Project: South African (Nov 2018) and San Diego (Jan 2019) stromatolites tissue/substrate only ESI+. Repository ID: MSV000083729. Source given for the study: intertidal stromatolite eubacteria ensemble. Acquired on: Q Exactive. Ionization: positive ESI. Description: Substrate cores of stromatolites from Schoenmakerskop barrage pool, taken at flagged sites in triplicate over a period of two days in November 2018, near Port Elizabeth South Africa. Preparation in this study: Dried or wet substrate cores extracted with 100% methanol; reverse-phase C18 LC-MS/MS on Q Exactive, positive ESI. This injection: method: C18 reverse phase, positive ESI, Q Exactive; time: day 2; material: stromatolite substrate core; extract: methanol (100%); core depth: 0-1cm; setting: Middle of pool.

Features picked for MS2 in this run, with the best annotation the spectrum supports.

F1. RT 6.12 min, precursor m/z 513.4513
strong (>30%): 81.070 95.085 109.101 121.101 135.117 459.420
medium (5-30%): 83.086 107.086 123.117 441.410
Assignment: Ion C31H61O5+, likely [M+H]+ of C31H60O5; structure open. Estimated probability 0.84.
Peaks: 459.420 = C31H55O2+ (loss of 3 H2O); 441.410 = C31H53O+ (loss of H8O4); 135.117 = C10H15+; 123.117 = C9H15+; 121.101 = C9H13+; 109.101 = C8H13+; 107.086 = C8H11+; 95.085 = C7H11+; 83.086 = C6H11+; 81.070 = C6H9+

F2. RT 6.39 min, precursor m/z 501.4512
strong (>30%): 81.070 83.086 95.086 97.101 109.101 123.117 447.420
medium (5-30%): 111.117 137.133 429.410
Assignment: Ion C30H61O5+, likely [M+H]+ of C30H60O5; structure open. Estimated probability 0.98.
Peaks: 447.420 = C30H55O2+ (loss of 3 H2O); 429.410 = C30H53O+ (loss of H8O4); 137.133 = C10H17+; 123.117 = C9H15+; 111.117 = C8H15+; 109.101 = C8H13+; 97.101 = C7H13+; 95.086 = C7H11+; 83.086 = C6H11+; 81.070 = C6H9+
Possible structures for C30H60O5 [M+H]+ (probability): 0.06 15,28,30-trihydroxytriacontanoic acid, O=C(O)CCCCCCCCCCCCCC(O)CCCCCCCCCCCCC(O)CCO; 0.04 2-[2,2,3,3-tetrakis(2-hydroxyethyl)cycloicosyl]ethanol, OCCC1CCCCCCCCCCCCCCCCCC(CCO)(CCO)C1(CCO)CCO; 0.90 other

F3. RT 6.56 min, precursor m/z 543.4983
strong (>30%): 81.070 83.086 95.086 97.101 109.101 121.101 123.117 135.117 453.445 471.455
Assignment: Ion C33H67O5+, likely [M+H]+ of C33H66O5; structure open. Estimated probability 0.99.
Peaks: 471.455 = C33H59O+ (loss of H8O4); 453.445 = C33H57+ (loss of H10O5); 135.117 = C10H15+; 123.117 = C9H15+; 121.101 = C9H13+; 109.101 = C8H13+; 97.101 = C7H13+; 95.086 = C7H11+; 83.086 = C6H11+; 81.070 = C6H9+
Possible structures for C33H66O5 [M+H]+ (probability): 0.20 2-[2,2,3,3-tetrakis(2-hydroxyethyl)cyclotricosyl]ethanol, OCCC1CCCCCCCCCCCCCCCCCCCCC(CCO)(CCO)C1(CCO)CCO; 0.10 cyclotritriacontane-1,1,2,2,3-pentol, OC1CCCCCCCCCCCCCCCCCCCCCCCCCCCCCCC(O)(O)C1(O)O; 0.07 [2,2,3,3-tetrakis(hydroxymethyl)cyclooctacosyl]methanol, OCC1CCCCCCCCCCCCCCCCCCCCCCCCCC(CO)(CO)C1(CO)CO; 0.63 other

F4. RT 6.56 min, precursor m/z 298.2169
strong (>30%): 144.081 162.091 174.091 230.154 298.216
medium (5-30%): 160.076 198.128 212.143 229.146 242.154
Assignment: Ion C20H28NO+, likely [M+H]+ of C20H27NO; structure open. Estimated probability 0.86.
Peaks: 298.216 = C20H28NO+ precursor; 242.154 = C16H20NO+ (loss of C4H8); 230.154 = C15H20NO+ (loss of C5H8); 229.146 = C15H19NO+•; 212.143 = C15H18N+ (loss of C5H10O); 198.128 = C14H16N+; 174.091 = C11H12NO+; 162.091 = C10H12NO+; 160.076 = C10H10NO+; 144.081 = C10H10N+

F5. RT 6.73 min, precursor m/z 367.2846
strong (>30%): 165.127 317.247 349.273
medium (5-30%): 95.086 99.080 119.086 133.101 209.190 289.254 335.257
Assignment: Composition C22H39O4+; not identified further. Estimated probability 0.99.
Peaks: 349.273 = C22H37O3+ (loss of H2O); 317.247 = C21H33O2+ (loss of CH6O2); 289.254 = C20H33O+ (loss of C2H6O3); 209.190 = C14H25O+; 165.127 = C11H17O+; 133.101 = C10H13+; 119.086 = C9H11+; 99.080 = C6H11O+; 95.086 = C7H11+

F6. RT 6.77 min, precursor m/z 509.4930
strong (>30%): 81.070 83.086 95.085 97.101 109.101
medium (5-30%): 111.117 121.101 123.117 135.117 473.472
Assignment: Tentative composition C33H65O3+. Estimated probability 0.61.
Peaks: 473.472 = C33H61O+ (loss of 2 H2O); 135.117 = C10H15+; 123.117 = C9H15+; 121.101 = C9H13+; 111.117 = C8H15+; 109.101 = C8H13+; 97.101 = C7H13+; 95.085 = C7H11+; 83.086 = C6H11+; 81.070 = C6H9+

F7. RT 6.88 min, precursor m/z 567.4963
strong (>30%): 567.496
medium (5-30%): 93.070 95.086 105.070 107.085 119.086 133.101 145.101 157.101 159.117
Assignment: Ion C33H68NaO5+, likely [M+Na]+ of C33H68O5; structure open. This ion alone may not settle the call. Estimated probability 0.91.
Peaks: 567.496 = C33H68NaO5+ precursor; 159.117 = C12H15+; 145.101 = C11H13+; 133.101 = C10H13+; 119.086 = C9H11+; 107.085 = C8H11+; 105.070 = C8H9+; 95.086 = C7H11+; 93.070 = C7H9+

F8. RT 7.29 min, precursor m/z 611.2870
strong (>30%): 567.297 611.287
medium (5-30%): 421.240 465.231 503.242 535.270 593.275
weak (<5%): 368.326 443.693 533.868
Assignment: Ion C35H39N4O6+, likely [M+H]+ of C35H38N4O6; structure open. Likely class: Tetrapyrroles and derivatives. Estimated probability 0.96.
Peaks: 611.287 = C35H39N4O6+ precursor; 593.275 = C35H37N4O5+ (loss of H2O); 567.297 = C34H39N4O4+ (loss of CO2); 535.270 = C33H35N4O3+ (loss of C2H4O3); 503.242 = C31H35O6+; 465.231 = C34H29N2+; 421.240 = C28H29N4+
Possible structures for C35H38N4O6 [M+H]+ (probability): 0.19 CCC1c2cc3[nH]c4c(c3C)C(=O)C(C(=O)O)c4c3nc(cc4[nH]c(cc(n2)C1C)c(C(C)=O)c4C)C(C)C3CCC(=O)OC; 0.04 CCC1c2cc3[nH]c4c(c3C)C(=O)C(C(=O)OC)c4c3nc(cc4[nH]c(cc(n2)C1C)c(C(C)=O)c4C)C(C)C3CCC(=O)O; 0.77 other

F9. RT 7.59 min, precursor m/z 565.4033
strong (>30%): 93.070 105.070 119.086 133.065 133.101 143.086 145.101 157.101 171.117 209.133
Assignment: Composition C40H53O2+; not identified further. Likely class: Prenol lipids. Estimated probability 0.99.
Peaks: 209.133 = C16H17+; 171.117 = C13H15+; 157.101 = C12H13+; 145.101 = C11H13+; 143.086 = C11H11+; 133.101 = C10H13+; 133.065 = C9H9O+; 119.086 = C9H11+; 105.070 = C8H9+; 93.070 = C7H9+
Possible structures for C40H52O2 [M+H]+ (probability): 0.07 Alloxanthin, CC(C#CC1=C(C)CC(O)CC1(C)C)=CC=CC(C)=CC=CC=C(C)C=CC=C(C)C#CC1=C(C)CC(O)CC1(C)C; 0.03 CC(C#CC1=C(C)C=CCC1(C)C)=CC=CC(C)=CC=CC=C(C)C=CC=C(C)C=CC12OC(CC1(C)C)CC2(C)O (in silico); 0.90 other

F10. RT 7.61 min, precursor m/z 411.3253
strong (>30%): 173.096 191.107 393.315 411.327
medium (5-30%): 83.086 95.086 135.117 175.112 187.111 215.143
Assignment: Composition C28H43O2+; not identified further. Likely class: Steroids and steroid derivatives. Estimated probability 1.00.
Peaks: 411.327 = C28H43O2+ precursor; 393.315 = C28H41O+ (loss of H2O); 215.143 = C15H19O+; 191.107 = C12H15O2+; 187.111 = C13H15O+; 175.112 = C12H15O+; 173.096 = C12H13O+; 135.117 = C10H15+; 95.086 = C7H11+; 83.086 = C6H11+

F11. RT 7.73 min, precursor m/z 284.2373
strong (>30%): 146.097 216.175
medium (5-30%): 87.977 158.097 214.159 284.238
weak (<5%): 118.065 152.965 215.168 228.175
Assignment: Composition C20H30N+; not identified further. Estimated probability 0.98.
Peaks: 284.238 = C20H30N+ precursor; 228.175 = C16H22N+ (loss of C4H8); 216.175 = C15H22N+ (loss of C5H8); 214.159 = C15H20N+ (loss of C5H10); 158.097 = C11H12N+; 146.097 = C10H12N+

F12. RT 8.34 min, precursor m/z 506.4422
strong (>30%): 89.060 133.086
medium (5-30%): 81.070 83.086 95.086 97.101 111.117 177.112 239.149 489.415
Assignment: Ion C28H60NO6+, likely [M+NH4]+ of C28H56O6; structure open. Likely class: Organooxygen compounds. Estimated probability 0.98.
Peaks: 489.415 = C28H57O6+ (loss of NH3); 239.149 = C10H23O6+; 111.117 = C8H15+; 97.101 = C7H13+; 95.086 = C7H11+; 83.086 = C6H11+; 81.070 = C6H9+
Possible structures for C28H56O6 [M+NH4]+ (probability): 0.49 CCCCCCCCC=CCCCCCCCCOCCOCCOCCOCCOCCO; 0.51 other

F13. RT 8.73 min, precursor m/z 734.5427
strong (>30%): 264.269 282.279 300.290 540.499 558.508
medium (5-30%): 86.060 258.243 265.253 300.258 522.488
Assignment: Ion C39H76NO11+, likely [M+H]+ of C39H75NO11; structure open. Estimated probability 0.94.
Peaks: 558.508 = C33H68NO5+; 540.499 = C33H66NO4+; 522.488 = C33H64NO3+; 300.290 = C18H38NO2+; 282.279 = C18H36NO+; 265.253 = C18H33O+; 264.269 = C18H34N+; 258.243 = C15H32NO2+; 86.060 = C4H8NO+
Possible structures for C39H75NO11 [M+H]+ (probability): 0.19 CCCCCCCCCCCCCCC(O)C(O)C(COC1OC(C(=O)O)C(O)C(O)C1O)NC(=O)C(O)CCCCCCCCCCCCC (in silico); 0.81 other

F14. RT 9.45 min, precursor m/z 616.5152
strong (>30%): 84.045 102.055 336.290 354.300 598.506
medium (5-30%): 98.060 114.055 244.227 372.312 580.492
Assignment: Ion C35H70NO7+, likely [M+H]+ of C35H69NO7; structure open. Estimated probability 0.76.
Peaks: 598.506 = C35H68NO6+ (loss of H2O); 372.312 = C21H42NO4+; 354.300 = C21H40NO3+; 336.290 = C21H38NO2+; 244.227 = C14H30NO2+; 114.055 = C5H8NO2+; 102.055 = C4H8NO2+; 98.060 = C5H8NO+; 84.045 = C4H6NO+

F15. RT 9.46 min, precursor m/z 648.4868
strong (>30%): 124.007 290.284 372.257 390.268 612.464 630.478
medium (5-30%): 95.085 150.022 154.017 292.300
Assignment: Ion C35H70NO7S+, likely [M+H]+ of C35H69NO7S; structure open. Estimated probability 0.80.
Peaks: 630.478 = C35H68NO6S+ (loss of H2O); 612.464 = C35H66NO5S+ (loss of 2 H2O); 390.268 = C20H40NO4S+; 372.257 = C20H38NO3S+; 292.300 = C20H38N+; 290.284 = C20H36N+; 154.017 = C3H8NO4S+; 150.022 = C4H8NO3S+; 124.007 = C2H6NO3S+; 95.085 = C7H11+

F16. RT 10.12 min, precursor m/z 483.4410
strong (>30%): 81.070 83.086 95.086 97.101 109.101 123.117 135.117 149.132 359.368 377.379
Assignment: Ion C30H59O4+, likely [M+H]+ of C30H58O4; structure open. Likely class: Glycerolipids. Estimated probability 0.87.
Peaks: 377.379 = C26H49O+; 149.132 = C11H17+; 135.117 = C10H15+; 123.117 = C9H15+; 109.101 = C8H13+; 97.101 = C7H13+; 95.086 = C7H11+; 83.086 = C6H11+; 81.070 = C6H9+

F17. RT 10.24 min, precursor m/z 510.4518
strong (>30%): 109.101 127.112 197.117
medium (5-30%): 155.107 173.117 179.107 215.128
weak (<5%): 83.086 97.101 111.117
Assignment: Level 4: C31H60NO4+.
Peaks: 215.128 = C11H19O4+; 197.117 = C11H17O3+; 179.107 = C11H15O2+; 173.117 = C9H17O3+; 155.107 = C9H15O2+; 127.112 = C8H15O+; 109.101 = C8H13+; 97.101 = C7H13+

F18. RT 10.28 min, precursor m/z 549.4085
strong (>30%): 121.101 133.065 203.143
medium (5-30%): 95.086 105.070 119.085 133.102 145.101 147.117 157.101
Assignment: Ion C40H53O+, likely [M+H]+ of C40H52O; structure open. Likely class: Prenol lipids. Estimated probability 0.73.
Peaks: 203.143 = C14H19O+; 157.101 = C12H13+; 147.117 = C11H15+; 145.101 = C11H13+; 133.102 = C10H13+; 133.065 = C9H9O+; 121.101 = C9H13+; 119.085 = C9H11+; 105.070 = C8H9+; 95.086 = C7H11+

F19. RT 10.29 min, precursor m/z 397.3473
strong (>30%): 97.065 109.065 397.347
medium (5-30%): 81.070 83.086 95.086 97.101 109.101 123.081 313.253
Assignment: Ion C28H45O+, likely [M+H]+ of C28H44O; structure open. Likely class: Steroids and steroid derivatives. Estimated probability 0.94.
Peaks: 397.347 = C28H45O+ precursor; 313.253 = C22H33O+ (loss of C6H12); 123.081 = C8H11O+; 109.101 = C8H13+; 109.065 = C7H9O+; 97.101 = C7H13+; 97.065 = C6H9O+; 95.086 = C7H11+; 83.086 = C6H11+; 81.070 = C6H9+
Possible structures for C28H44O [M+H]+ (probability): 0.30 Ergosta-4,24(28)-dien-3-one, C=C(CCC(C)C1CCC2C3CCC4=CC(=O)CCC4(C)C3CCC12C)C(C)C; 0.04 CCC(C=CCC1CCC2C3CCC4=CC(=O)CCC4(C)C3CCC12C)C(C)C; 0.66 other

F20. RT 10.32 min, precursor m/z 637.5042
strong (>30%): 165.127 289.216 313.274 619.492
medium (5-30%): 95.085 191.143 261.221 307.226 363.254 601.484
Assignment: Tentative composition C38H69O7+. Estimated probability 0.63.
Peaks: 619.492 = C38H67O6+ (loss of H2O); 601.484 = C38H65O5+ (loss of 2 H2O); 363.254 = C22H35O4+; 313.274 = C19H37O3+; 307.226 = C19H31O3+; 289.216 = C19H29O2+; 261.221 = C18H29O+; 191.143 = C13H19O+; 165.127 = C11H17O+; 95.085 = C7H11+

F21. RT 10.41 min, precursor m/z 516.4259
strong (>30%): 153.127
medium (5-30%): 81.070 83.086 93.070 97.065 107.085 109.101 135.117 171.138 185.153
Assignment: Ion C29H58NO6+, likely [M+NH4]+ of C29H54O6; structure open. Likely class: Fatty Acyls. Estimated probability 0.99.
Peaks: 185.153 = C11H21O2+; 171.138 = C10H19O2+; 153.127 = C10H17O+; 135.117 = C10H15+; 109.101 = C8H13+; 107.085 = C8H11+; 97.065 = C6H9O+; 93.070 = C7H9+; 83.086 = C6H11+; 81.070 = C6H9+

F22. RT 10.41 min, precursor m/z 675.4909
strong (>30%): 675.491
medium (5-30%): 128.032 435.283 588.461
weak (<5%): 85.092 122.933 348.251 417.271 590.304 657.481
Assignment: Ion C37H68N2NaO7+, likely [M+Na]+ of C37H68N2O7; structure open. Likely class: Carboxylic acids and derivatives. Estimated probability 0.96.
Peaks: 675.491 = C37H68N2NaO7+ precursor; 657.481 = C37H66N2NaO6+ (loss of H2O); 435.283 = C22H40N2NaO5+; 417.271 = C22H38N2NaO4+; 348.251 = C19H35NNaO3+; 128.032 = C3H7NNaO3+
Possible structures for C37H68N2O7 [M+Na]+ (probability): 0.48 CC(C)CCCCCCCC=CCCC(=O)OC(CCCCCCCCCCCC(C)C)CC(=O)NCC(=O)NC(CO)C(=O)O; 0.12 CCCCCC=CCCCCCCCC(=O)OC(CCCCCCCC)CCCCCCCC(=O)NCC(=O)NC(CO)C(=O)O; 0.40 other

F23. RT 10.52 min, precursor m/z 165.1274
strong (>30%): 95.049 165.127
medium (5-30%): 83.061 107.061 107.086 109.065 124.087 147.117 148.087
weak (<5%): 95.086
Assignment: Composition C11H17O+; not identified further. Estimated probability 1.00.
Peaks: 165.127 = C11H17O+ precursor; 147.117 = C11H15+ (loss of H2O); 109.065 = C7H9O+ (loss of C4H8); 107.086 = C8H11+ (loss of C3H6O); 95.086 = C7H11+ (loss of C4H6O); 95.049 = C6H7O+ (loss of C5H10)

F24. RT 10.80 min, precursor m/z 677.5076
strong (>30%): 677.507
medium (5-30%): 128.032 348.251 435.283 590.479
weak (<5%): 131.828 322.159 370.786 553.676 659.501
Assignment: Ion C37H70N2NaO7+, likely [M+Na]+ of C37H70N2O7; structure open. Estimated probability 0.95.
Peaks: 677.507 = C37H70N2NaO7+ precursor; 590.479 = C36H64NO5+ (loss of CH6NNaO2); 435.283 = C22H40N2NaO5+; 348.251 = C19H35NNaO3+; 128.032 = C3H7NNaO3+
Possible structures for C37H70N2O7 [M+Na]+ (probability): 0.50 CC(C)CCCCCCCCCCCC(=O)OC(CCCCCCCCCCCC(C)C)CC(=O)NCC(=O)NC(CO)C(=O)O; 0.11 NAGlySer 15:0/17:0, CCCCCCCCCCCCCCC(=O)OC(CCCCCCCC)CCCCCCCC(=O)NCC(=O)NC(CO)C(=O)O; 0.04 CCCC(C)CCCCCCCCCC(CC(=O)NCC(=O)NC(CO)C(=O)O)OC(=O)CCCCCCCCCCCC(C)C; 0.35 other

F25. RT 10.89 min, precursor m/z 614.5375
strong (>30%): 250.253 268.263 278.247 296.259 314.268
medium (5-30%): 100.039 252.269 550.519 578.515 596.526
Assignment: Composition C36H72NO6+; not identified further. Estimated probability 1.00.
Peaks: 596.526 = C36H70NO5+ (loss of H2O); 578.515 = C36H68NO4+ (loss of 2 H2O); 550.519 = C35H68NO3+ (loss of CH2O2 + H2O); 314.268 = C18H36NO3+; 296.259 = C18H34NO2+; 278.247 = C18H32NO+; 268.263 = C17H34NO+; 252.269 = C17H34N+; 250.253 = C17H32N+; 100.039 = C4H6NO2+

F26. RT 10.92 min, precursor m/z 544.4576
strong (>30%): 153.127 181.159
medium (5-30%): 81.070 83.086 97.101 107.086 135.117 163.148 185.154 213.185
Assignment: Ion C31H62NO6+, likely [M+NH4]+ of C31H58O6; structure open. Likely class: Fatty Acyls. Estimated probability 0.96.
Peaks: 213.185 = C13H25O2+; 185.154 = C11H21O2+; 181.159 = C12H21O+; 163.148 = C12H19+; 153.127 = C10H17O+; 135.117 = C10H15+; 107.086 = C8H11+; 97.101 = C7H13+; 83.086 = C6H11+; 81.070 = C6H9+

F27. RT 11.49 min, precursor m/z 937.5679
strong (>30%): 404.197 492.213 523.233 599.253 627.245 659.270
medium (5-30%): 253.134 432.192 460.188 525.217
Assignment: Unknown.

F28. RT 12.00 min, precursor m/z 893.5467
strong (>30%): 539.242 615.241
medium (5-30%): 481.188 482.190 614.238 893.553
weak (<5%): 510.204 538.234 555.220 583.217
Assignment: No confident match or formula.

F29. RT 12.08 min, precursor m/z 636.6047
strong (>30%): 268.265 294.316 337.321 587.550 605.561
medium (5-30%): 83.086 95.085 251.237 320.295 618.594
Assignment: Formula C39H77N3O3 ([M+H]+), rings plus double bonds: 3. No structure assigned.
Peaks: 618.594 = C39H76N3O2+ (loss of H2O); 605.561 = C38H73N2O3+ (loss of CH5N); 587.550 = C38H71N2O2+ (loss of CH7NO); 337.321 = C21H41N2O+; 320.295 = C21H38NO+; 294.316 = C20H40N+; 268.265 = C17H34NO+; 251.237 = C17H31O+; 95.085 = C7H11+; 83.086 = C6H11+
